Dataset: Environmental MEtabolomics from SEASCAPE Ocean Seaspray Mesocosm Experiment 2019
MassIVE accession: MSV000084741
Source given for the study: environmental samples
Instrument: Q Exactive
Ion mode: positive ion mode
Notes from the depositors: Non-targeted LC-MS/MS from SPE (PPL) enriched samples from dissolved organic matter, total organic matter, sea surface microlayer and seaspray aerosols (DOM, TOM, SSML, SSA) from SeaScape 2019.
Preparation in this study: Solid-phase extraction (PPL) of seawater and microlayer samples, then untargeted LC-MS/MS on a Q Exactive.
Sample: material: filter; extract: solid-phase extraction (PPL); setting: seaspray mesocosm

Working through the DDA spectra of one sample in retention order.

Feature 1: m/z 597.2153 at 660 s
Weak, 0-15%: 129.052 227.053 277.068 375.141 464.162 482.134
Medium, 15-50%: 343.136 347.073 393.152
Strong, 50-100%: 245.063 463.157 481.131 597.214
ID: Ion C26H38NaO14+, likely [M+Na]+ of C26H38O14; structure open. (p = 0.97).
Annotated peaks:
- 597.214 precursor
- 481.131 C20H26NaO12+
- 463.157 C21H28NaO10+
- 393.152 C18H26NaO8+
- 375.141 C18H24NaO7+
- 347.073 C15H16NaO8+
- 343.136 C14H24NaO8+
- 277.068 C12H14NaO6+
- 245.063 C8H14NaO7+
- 227.053 C8H12NaO6+
- 129.052 C4H10NaO3+

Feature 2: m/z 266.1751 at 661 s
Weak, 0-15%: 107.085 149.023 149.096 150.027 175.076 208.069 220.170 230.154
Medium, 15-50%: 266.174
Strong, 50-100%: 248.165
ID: Composition C15H24NO3+; not identified further. (p = 1.00).
Annotated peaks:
- 266.174 precursor
- 248.165 C15H22NO2+ (loss of H2O)
- 230.154 C15H20NO+ (loss of 2 H2O)
- 220.170 C14H22NO+ (loss of CH2O2)
- 149.096 C10H13O+

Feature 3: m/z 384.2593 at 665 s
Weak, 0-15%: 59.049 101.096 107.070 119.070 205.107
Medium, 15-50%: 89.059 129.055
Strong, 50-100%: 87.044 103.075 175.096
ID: Ion C17H38NO8+, likely [M+NH4]+ of C17H34O8; structure open. (p = 0.99).
Annotated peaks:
- 175.096 C8H15O4+
- 129.055 C6H9O3+
- 119.070 C5H11O3+
- 107.070 C4H11O3+
- 103.075 C5H11O2+
- 101.096 C6H13O+
- 89.059 C4H9O2+
- 87.044 C4H7O2+
- 59.049 C3H7O+

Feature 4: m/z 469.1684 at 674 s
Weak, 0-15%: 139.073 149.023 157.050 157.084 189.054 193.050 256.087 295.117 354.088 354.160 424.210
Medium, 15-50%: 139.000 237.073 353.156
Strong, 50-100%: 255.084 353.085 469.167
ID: Ion C20H30NaO11+, likely [M+Na]+ of C20H30O11; structure open. (p = 0.94).
Annotated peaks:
- 469.167 precursor
- 353.156 C16H26NaO7+
- 353.085 C14H18NaO9+
- 295.117 C15H19O6+
- 255.084 C10H16NaO6+
- 237.073 C10H14NaO5+
- 193.050 C10H9O4+
- 157.084 C6H14NaO3+
- 149.023 C8H5O3+
- 139.073 C6H12NaO2+
- 139.000 C4H4NaO4+

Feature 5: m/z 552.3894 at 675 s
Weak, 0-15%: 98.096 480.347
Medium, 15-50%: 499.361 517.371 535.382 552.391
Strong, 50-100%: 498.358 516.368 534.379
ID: Composition C31H54NO7+; not identified further. (p = 0.99).
Annotated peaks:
- 552.391 precursor
- 534.379 C31H52NO6+ (loss of H2O)
- 516.368 C31H50NO5+ (loss of 2 H2O)
- 498.358 C31H48NO4+ (loss of 3 H2O)
- 480.347 C31H46NO3+ (loss of H8O4)
- 98.096 C6H12N+

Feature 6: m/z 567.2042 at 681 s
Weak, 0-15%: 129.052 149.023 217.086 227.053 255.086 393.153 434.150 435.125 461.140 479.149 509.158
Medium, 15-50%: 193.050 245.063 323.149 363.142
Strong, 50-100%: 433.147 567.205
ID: Ion C25H36NaO13+, likely [M+Na]+ of C25H36O13; structure open. (p = 0.96).
Annotated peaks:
- 567.205 precursor
- 461.140 C21H26NaO10+
- 435.125 C19H24NaO10+
- 433.147 C20H26NaO9+
- 363.142 C17H24NaO7+
- 323.149 C17H23O6+
- 255.086 C12H15O6+
- 245.063 C8H14NaO7+
- 227.053 C8H12NaO6+
- 217.086 C13H13O3+
- 193.050 C10H9O4+
- 149.023 C8H5O3+
- 129.052 C4H10NaO3+

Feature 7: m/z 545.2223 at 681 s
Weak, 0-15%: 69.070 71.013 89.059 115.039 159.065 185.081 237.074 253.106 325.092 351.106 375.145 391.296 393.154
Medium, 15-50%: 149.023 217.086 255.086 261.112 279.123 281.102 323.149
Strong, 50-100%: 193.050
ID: Ion C25H37O13+, likely [M+H]+ of C25H36O13; structure open. This ion alone may not settle the call. (p = 0.91).
Annotated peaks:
- 393.154 C20H25O8+
- 325.092 C15H17O8+
- 323.149 C17H23O6+
- 281.102 C14H17O6+
- 279.123 C15H19O5+
- 261.112 C15H17O4+
- 255.086 C12H15O6+
- 253.106 C13H17O5+
- 217.086 C13H13O3+
- 193.050 C10H9O4+
- 185.081 C9H13O4+
- 159.065 C7H11O4+
- 149.023 C8H5O3+
- 115.039 C5H7O3+
- 71.013 C3H3O2+
- 69.070 C5H9+

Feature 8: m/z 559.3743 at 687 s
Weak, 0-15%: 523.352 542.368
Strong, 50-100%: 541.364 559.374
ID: Best ion formula, uncertain: C32H51N2O6+. (p = 0.57).
Annotated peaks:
- 559.374 precursor
- 541.364 C32H49N2O5+ (loss of H2O)
- 523.352 C32H47N2O4+ (loss of 2 H2O)
Ranked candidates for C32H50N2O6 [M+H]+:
- 0.12 CC1CC(C)CC(C)C(O)C(C#N)=CC=CCC(C2CCCC2C(=O)N2CCOCC2)OC(=O)CC(O)C(C)C1
- 0.04 CC1(C)CC(C(CC(=O)O)NC(=O)CON=C2C=C3CCC4C(CCC5(C)C4CCC5(C)O)C3(C)CC2)CCO1
- 0.84 not listed

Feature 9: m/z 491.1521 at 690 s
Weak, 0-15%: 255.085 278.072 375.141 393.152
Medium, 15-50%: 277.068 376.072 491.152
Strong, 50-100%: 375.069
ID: Ion C22H28NaO11+, likely [M+Na]+ of C22H28O11; structure open. (p = 0.97).
Annotated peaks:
- 491.152 precursor
- 393.152 C18H26NaO8+ (loss of C4H2O3)
- 375.141 C18H24NaO7+
- 375.069 C16H16NaO9+
- 277.068 C12H14NaO6+

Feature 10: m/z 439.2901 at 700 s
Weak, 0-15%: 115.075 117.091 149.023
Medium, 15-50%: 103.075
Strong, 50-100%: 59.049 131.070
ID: Ion C21H43O9+, likely [M+H]+ of C21H42O9; structure open. (p = 0.98).
Annotated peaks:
- 131.070 C6H11O3+
- 117.091 C6H13O2+
- 115.075 C6H11O2+
- 103.075 C5H11O2+
- 59.049 C3H7O+
Ranked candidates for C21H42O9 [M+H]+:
- 0.17 CC(O)COC(C)COC(C)COC(C)COC(C)COC(C)COC(C)C(=O)O (in silico)
- 0.08 CC(O)COC(C)COC(C)COC(C)COC(C)COC(C)COCCC(=O)O
- 0.75 not listed

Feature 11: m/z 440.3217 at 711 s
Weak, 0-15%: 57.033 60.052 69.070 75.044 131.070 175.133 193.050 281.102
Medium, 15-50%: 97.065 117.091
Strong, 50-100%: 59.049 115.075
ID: Ion C21H46NO8+, likely [M+NH4]+ of C21H42O8; structure open. (p = 0.98).
Annotated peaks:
- 131.070 C6H11O3+
- 117.091 C6H13O2+
- 115.075 C6H11O2+
- 97.065 C6H9O+
- 59.049 C3H7O+
Ranked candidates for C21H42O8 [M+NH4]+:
- 0.10 CC(O)COC(C)COC(C)COC(C)COC(C)COC(C)COCC1CO1 (in silico)
- 0.03 CC(=O)COC(C)COC(C)COC(C)COC(C)COC(C)COC(C)CO (in silico)
- 0.87 not listed

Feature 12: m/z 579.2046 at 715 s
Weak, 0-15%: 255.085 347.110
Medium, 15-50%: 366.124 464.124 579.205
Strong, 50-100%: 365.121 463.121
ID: Ion C26H36NaO13+, likely [M+Na]+ of C26H36O13; structure open. (p = 0.95).
Annotated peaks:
- 579.205 precursor
- 463.121 C20H24NaO11+
- 365.121 C16H22NaO8+

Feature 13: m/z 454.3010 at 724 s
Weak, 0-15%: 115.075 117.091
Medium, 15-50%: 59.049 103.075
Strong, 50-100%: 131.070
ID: Best ion formula, uncertain: C21H44NO9+. (p = 0.64).
Annotated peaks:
- 131.070 C6H11O3+
- 115.075 C6H11O2+
- 103.075 C5H11O2+
- 59.049 C3H7O+

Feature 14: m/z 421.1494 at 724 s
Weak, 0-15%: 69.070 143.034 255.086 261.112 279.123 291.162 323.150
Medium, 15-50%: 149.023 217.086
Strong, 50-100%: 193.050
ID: Best ion formula, uncertain: C21H25O9+. (p = 0.67).
Annotated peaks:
- 323.150 C17H23O6+ (loss of C4H2O3)
- 279.123 C15H19O5+
- 261.112 C15H17O4+
- 255.086 C12H15O6+
- 217.086 C13H13O3+
- 193.050 C10H9O4+
- 149.023 C8H5O3+
- 69.070 C5H9+

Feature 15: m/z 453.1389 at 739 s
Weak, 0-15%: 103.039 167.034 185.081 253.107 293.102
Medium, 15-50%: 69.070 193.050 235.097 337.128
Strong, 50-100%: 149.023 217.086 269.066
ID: Best ion formula, uncertain: C21H25O11+. (p = 0.89).
Annotated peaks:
- 337.128 C17H21O7+
- 293.102 C15H17O6+
- 269.066 C12H13O7+
- 253.107 C13H17O5+
- 235.097 C13H15O4+
- 217.086 C13H13O3+
- 193.050 C10H9O4+
- 167.034 C8H7O4+
- 149.023 C8H5O3+
- 103.039 C4H7O3+
- 69.070 C5H9+

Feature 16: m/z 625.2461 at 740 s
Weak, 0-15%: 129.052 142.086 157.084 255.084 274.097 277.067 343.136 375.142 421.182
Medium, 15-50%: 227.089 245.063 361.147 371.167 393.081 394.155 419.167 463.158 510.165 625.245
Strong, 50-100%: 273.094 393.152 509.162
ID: Ion C28H42NaO14+, likely [M+Na]+ of C28H42O14; structure open. Class: Benzene and substituted derivatives. (p = 0.97).
Annotated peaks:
- 625.245 precursor
- 509.162 C22H30NaO12+
- 463.158 C21H28NaO10+
- 421.182 C20H30NaO8+
- 419.167 C20H28NaO8+
- 393.152 C18H26NaO8+
- 375.142 C18H24NaO7+
- 371.167 C16H28NaO8+
- 361.147 C14H26NaO9+
- 343.136 C14H24NaO8+
- 273.094 C10H18NaO7+
- 255.084 C10H16NaO6+
- 245.063 C8H14NaO7+
- 227.089 C9H16NaO5+
- 157.084 C6H14NaO3+
- 129.052 C4H10NaO3+

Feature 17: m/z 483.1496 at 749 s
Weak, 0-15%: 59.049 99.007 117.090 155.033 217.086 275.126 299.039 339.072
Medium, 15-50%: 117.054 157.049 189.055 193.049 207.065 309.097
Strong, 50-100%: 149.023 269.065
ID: Ion C22H27O12+, likely [M+H]+ of C22H26O12; structure open. (p = 0.75).
Annotated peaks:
- 309.097 C15H17O7+
- 299.039 C12H11O9+
- 269.065 C12H13O7+
- 217.086 C13H13O3+
- 207.065 C11H11O4+
- 193.049 C10H9O4+
- 189.055 C11H9O3+
- 157.049 C7H9O4+
- 155.033 C7H7O4+
- 149.023 C8H5O3+
- 117.090 C6H13O2+
- 117.054 C5H9O3+
- 99.007 C4H3O3+
- 59.049 C3H7O+

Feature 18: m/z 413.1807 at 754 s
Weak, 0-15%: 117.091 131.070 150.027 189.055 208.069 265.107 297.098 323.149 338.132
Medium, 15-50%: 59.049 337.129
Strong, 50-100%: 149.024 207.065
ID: Ion C20H29O9+, likely [M+H]+ of C20H28O9; structure open. (p = 0.85).
Annotated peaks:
- 337.129 C17H21O7+ (loss of C3H8O2)
- 323.149 C17H23O6+ (loss of C3H6O3)
- 297.098 C14H17O7+
- 265.107 C14H17O5+
- 207.065 C11H11O4+
- 189.055 C11H9O3+
- 149.024 C8H5O3+
- 131.070 C6H11O3+
- 59.049 C3H7O+

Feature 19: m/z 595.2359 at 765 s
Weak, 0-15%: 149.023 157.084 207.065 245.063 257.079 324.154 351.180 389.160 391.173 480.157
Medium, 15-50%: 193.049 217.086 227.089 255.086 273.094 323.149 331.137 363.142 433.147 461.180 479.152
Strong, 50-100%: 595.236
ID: Ion C27H40NaO13+, likely [M+Na]+ of C27H40O13; structure open. (p = 0.94).
Annotated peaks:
- 595.236 precursor
- 479.152 C21H28NaO11+
- 461.180 C24H29O9+
- 433.147 C20H26NaO9+
- 391.173 C19H28NaO7+
- 389.160 C21H25O7+
- 363.142 C17H24NaO7+
- 351.180 C19H27O6+
- 331.137 C13H24NaO8+
- 323.149 C17H23O6+
- 273.094 C10H18NaO7+
- 255.086 C12H15O6+
- 245.063 C8H14NaO7+
- 227.089 C9H16NaO5+
- 217.086 C13H13O3+
- 207.065 C11H11O4+
- 193.049 C10H9O4+
- 157.084 C6H14NaO3+
- 149.023 C8H5O3+

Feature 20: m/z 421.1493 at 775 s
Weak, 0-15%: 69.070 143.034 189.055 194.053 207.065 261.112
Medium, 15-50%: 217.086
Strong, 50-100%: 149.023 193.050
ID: Best ion formula, uncertain: C21H25O9+. (p = 0.67).
Annotated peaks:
- 261.112 C15H17O4+
- 217.086 C13H13O3+
- 207.065 C11H11O4+
- 193.050 C10H9O4+
- 189.055 C11H9O3+
- 149.023 C8H5O3+
- 143.034 C6H7O4+
- 69.070 C5H9+

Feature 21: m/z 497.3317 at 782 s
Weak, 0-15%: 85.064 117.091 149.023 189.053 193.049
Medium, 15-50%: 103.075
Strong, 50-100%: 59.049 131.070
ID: Composition C24H49O10+; not identified further. (p = 0.97).
Annotated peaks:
- 193.049 C10H9O4+
- 149.023 C8H5O3+
- 131.070 C6H11O3+
- 117.091 C6H13O2+
- 103.075 C5H11O2+
- 59.049 C3H7O+

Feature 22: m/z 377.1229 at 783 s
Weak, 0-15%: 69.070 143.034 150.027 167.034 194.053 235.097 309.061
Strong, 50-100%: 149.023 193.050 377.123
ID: Best ion formula, uncertain: C19H21O8+. (p = 0.75).
Annotated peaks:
- 377.123 precursor
- 235.097 C13H15O4+
- 193.050 C10H9O4+
- 167.034 C8H7O4+
- 149.023 C8H5O3+
- 143.034 C6H7O4+
- 69.070 C5H9+

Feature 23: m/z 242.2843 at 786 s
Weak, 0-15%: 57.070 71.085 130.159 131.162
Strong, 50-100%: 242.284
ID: Composition C16H36N+; not identified further. (p = 1.00).
Annotated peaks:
- 242.284 precursor
- 130.159 C8H20N+
- 71.085 C5H11+
- 57.070 C4H9+

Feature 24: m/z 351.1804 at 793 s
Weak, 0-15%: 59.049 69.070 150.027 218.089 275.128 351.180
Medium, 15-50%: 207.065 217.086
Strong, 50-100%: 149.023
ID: Best ion formula, uncertain: C19H27O6+. Class: Benzene and substituted derivatives. (p = 0.89).
Annotated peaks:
- 351.180 precursor
- 275.128 C16H19O4+ (loss of C3H8O2)
- 217.086 C13H13O3+
- 207.065 C11H11O4+
- 149.023 C8H5O3+
- 69.070 C5H9+
- 59.049 C3H7O+

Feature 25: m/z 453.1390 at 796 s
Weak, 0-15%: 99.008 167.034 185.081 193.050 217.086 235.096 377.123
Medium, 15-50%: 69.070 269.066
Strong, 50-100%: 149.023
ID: Best ion formula, uncertain: C21H25O11+. (p = 0.89).
Annotated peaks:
- 377.123 C19H21O8+ (loss of C2H4O3)
- 269.066 C12H13O7+
- 235.096 C13H15O4+
- 217.086 C13H13O3+
- 193.050 C10H9O4+
- 185.081 C9H13O4+
- 167.034 C8H7O4+
- 149.023 C8H5O3+
- 99.008 C4H3O3+
- 69.070 C5H9+
